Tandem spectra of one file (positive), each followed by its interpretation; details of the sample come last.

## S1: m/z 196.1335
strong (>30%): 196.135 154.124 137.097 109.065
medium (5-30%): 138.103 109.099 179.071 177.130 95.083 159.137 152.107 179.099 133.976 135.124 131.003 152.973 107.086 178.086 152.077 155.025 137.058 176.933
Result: Composition C11H18NO2+; not identified further. tR 152 s.
Annotated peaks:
m/z 196.135 C11H18NO2+ precursor
m/z 154.124 C9H16NO+ loss of C2H2O
m/z 152.107 C9H14NO+ loss of C2H4O
m/z 137.097 C9H13O+ loss of C2H5NO
m/z 109.065 C7H9O+ loss of C4H9NO
m/z 107.086 C8H11+ loss of C3H7NO2

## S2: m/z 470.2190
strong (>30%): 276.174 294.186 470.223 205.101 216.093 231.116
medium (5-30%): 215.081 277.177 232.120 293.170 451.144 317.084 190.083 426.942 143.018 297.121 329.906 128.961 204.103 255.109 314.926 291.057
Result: Composition C26H32NO7+; not identified further. tR 156 s.
Annotated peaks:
m/z 470.223 C26H32NO7+ precursor
m/z 297.121 C14H19NO6+•
m/z 294.186 C20H24NO+ loss of C6H8O6
m/z 276.174 C20H22N+ loss of C6H10O7
m/z 205.101 C16H13+
m/z 204.103 C12H14NO2+
m/z 143.018 C2H7O7+

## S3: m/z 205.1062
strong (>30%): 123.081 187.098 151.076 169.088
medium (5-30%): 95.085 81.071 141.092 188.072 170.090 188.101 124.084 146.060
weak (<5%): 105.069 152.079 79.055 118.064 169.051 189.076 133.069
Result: Ion C9H17O5+, likely [M+H]+ of C9H16O5; structure open. tR 106 s.
Annotated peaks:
m/z 187.098 C9H15O4+ loss of H2O
m/z 151.076 C9H11O2+ loss of 3 H2O
m/z 141.092 C8H13O2+ loss of CH2O2 + H2O
m/z 123.081 C8H11O+ loss of CH6O4
m/z 105.069 C8H9+ loss of CH8O5
m/z 95.085 C7H11+ loss of C2H6O5
m/z 81.071 C6H9+ loss of C3H8O5

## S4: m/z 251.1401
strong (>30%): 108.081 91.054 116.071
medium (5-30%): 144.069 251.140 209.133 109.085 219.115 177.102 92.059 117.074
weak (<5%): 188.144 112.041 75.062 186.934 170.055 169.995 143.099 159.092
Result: [M+H]+, C13H18N2O3, COCC(NC(C)=O)C(=O)NCc1ccccc1, Lacosamide [level 2]. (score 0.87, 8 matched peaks). tR 147 s.
Annotated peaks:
m/z 251.140 C13H19N2O3+ precursor
m/z 144.069 C9H8N2+•
m/z 116.071 C5H10NO2+ (*C(COC)NC(C)=O)
m/z 112.041 C5H6NO2+ loss of C8H13NO
m/z 108.081 C7H10N+ (*NCc1ccccc1)
m/z 91.054 C7H7+ benzyl/tropylium

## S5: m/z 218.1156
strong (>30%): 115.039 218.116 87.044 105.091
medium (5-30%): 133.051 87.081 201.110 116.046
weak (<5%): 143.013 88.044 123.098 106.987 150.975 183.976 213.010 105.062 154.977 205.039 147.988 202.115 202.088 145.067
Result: Composition C11H17NNaO2+; not identified further. This ion alone may not settle the call. tR 154 s.
Annotated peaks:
m/z 218.116 C11H17NNaO2+ precursor
m/z 115.039 C6H6NNa+•
m/z 105.091 C5H13O2+ loss of C6H4NNa
m/z 87.081 C5H11O+ loss of C6H6NNaO
m/z 87.044 C4H7O2+ loss of C7H10NNa

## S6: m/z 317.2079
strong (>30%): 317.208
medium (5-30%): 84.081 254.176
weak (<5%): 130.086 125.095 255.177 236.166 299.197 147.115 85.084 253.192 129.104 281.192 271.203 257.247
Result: Ion C15H29N2O5+, likely [M+H]+ of C15H28N2O5; structure open. Class: Carboxylic acids and derivatives. tR 122 s.
Structure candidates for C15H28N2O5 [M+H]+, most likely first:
9-[[(5S)-5-amino-5-carboxypentyl]amino]-9-oxononanoic acid, NC(CCCCNC(=O)CCCCCCCC(=O)O)C(=O)O 0.30
9-[[(1S)-5-amino-1-carboxypentyl]amino]-9-oxononanoic acid, NCCCCC(NC(=O)CCCCCCCC(=O)O)C(=O)O (in silico) 0.13
not listed 0.57
Annotated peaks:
m/z 317.208 C15H29N2O5+ precursor
m/z 299.197 C15H27N2O4+ loss of H2O
m/z 254.176 C14H24NO3+ loss of CH5NO2
m/z 253.192 C14H25N2O2+ loss of CH2O2 + H2O
m/z 236.166 C14H22NO2+ loss of CH7NO3
m/z 130.086 C6H12NO2+ loss of C9H17NO3
m/z 84.081 C5H10N+

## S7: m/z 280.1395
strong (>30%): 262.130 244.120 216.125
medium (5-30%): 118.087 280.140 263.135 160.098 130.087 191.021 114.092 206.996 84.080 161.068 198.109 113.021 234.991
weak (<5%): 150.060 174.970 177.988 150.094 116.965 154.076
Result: Ion C11H22NO7+, likely [M+H]+ of C11H21NO7; structure open. Class: Carboxylic acids and derivatives. tR 21 s.
Structure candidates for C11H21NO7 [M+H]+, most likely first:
N-(1-Deoxy-1-fructosyl)valine, CC(C)C(NCC1(O)OC(CO)C(O)C1O)C(=O)O 0.15
CC(C)C(NCC(=O)C(O)C(O)C(O)CO)C(=O)O 0.08
N-(1-deoxy-fructopyranos-1-yl)-valine betaine, CC(C)C(NCC1(O)OCC(O)C(O)C1O)C(=O)O 0.07
not listed 0.70
Annotated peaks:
m/z 280.140 C11H22NO7+ precursor
m/z 262.130 C11H20NO6+ loss of H2O
m/z 244.120 C11H18NO5+ loss of 2 H2O
m/z 216.125 C10H18NO4+ loss of CH2O2 + H2O
m/z 160.098 C7H14NO3+ loss of C4H8O4
m/z 130.087 C6H12NO2+ loss of C5H10O5
m/z 118.087 C5H12NO2+ loss of C6H10O5
m/z 114.092 C6H12NO+ loss of C5H10O6

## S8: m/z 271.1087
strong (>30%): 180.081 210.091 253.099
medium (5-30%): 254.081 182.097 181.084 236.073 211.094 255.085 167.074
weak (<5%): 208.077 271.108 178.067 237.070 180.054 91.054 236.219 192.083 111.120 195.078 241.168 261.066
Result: Neutral formula C15H14N2O3 ([M+H]+); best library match 10,11-Dihydro-10,11-dihydroxycarbamazepine, SMILES NC(=O)N1c2ccccc2C(O)C(O)c2ccccc21. (Organoheterocyclic compounds > Benzazepines). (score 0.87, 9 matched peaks). tR 162 s.
Annotated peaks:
m/z 271.108 C15H15N2O3+ precursor
m/z 254.081 C15H12NO3+ loss of NH3
m/z 253.099 C15H13N2O2+ loss of H2O
m/z 210.091 C14H12NO+ loss of CH3NO2
m/z 208.077 C14H10NO+ loss of CH5NO2
m/z 182.097 C13H12N+ loss of C2H3NO3
m/z 180.081 C13H10N+ loss of C2H5NO3

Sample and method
Sample origin: Homo sapiens
Acquired on: maXis 4G
Preparation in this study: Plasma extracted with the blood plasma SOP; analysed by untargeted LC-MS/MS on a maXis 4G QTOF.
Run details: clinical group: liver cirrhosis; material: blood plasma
Project: Nobel twin study blood plasma
MassIVE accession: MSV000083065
